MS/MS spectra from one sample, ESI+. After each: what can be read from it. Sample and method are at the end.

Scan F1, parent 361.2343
121.1010; 1 <C9H13+> / 163.0727; 1 <C8H12NaO2+> / 165.0519; 1 <C7H10NaO3+> / 221.1509; 14 <C12H22NaO2+> / 299.2329; 1 <C19H32NaO+> / 303.1919; 1 <C17H28NaO3+> / 343.2240; 17 <C20H32NaO3+> / 361.2344; 100 <precursor>
Interpretation: Ion C20H34NaO4+, likely [M+Na]+ of C20H34O4; structure open. Retention 237 s.

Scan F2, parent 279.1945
81.0699; 51 <C6H9+> / 93.0697; 38 <C7H9+> / 95.0854; 45 <C7H11+> / 105.0697; 44 <C8H9+> / 107.0853; 100 <C8H11+> / 119.0853; 39 <C9H11+> / 121.1010; 36 <C9H13+> / 145.1009; 33 <C11H13+> / 147.1166; 47 <C11H15+> / 159.1166; 35 <C12H15+> / 161.1322; 29 <C12H17+> / 185.1320; 33 <C14H17+> / 243.1739; 32 <C17H23O+> / 261.1842; 55 <C17H25O2+>
Interpretation: Ion formula C17H27O3+; adduct and structure open. Retention 239 s.

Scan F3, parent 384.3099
81.0699; 34 <C6H9+> / 101.0596; 71 <C5H9O2+> / 107.0854; 33 <C8H11+> / 109.1010; 46 <C8H13+> / 119.0854; 38 <C9H11+> / 121.1010; 58 <C9H13+> / 123.1166; 27 <C9H15+> / 127.1115; 41 <C8H15O+> / 129.0544; 100 <C6H9O3+> / 133.1010; 27 <C10H13+> / 147.1165; 35 <C11H15+> / 161.1323; 30 <C12H17+> / 189.1635; 34 <C14H21+> / 303.2307; 51 <C20H31O2+>
Interpretation: Ion formula probably C22H42NO4+. Retention 240 s.

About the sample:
Instrument: Q Exactive
Method: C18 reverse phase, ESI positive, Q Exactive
Material: tobacco stain extract
Run type: standard
Extract: methanol-water (1:1)
Title: phase2 1000 teeth
Keywords: Teeth, Stains
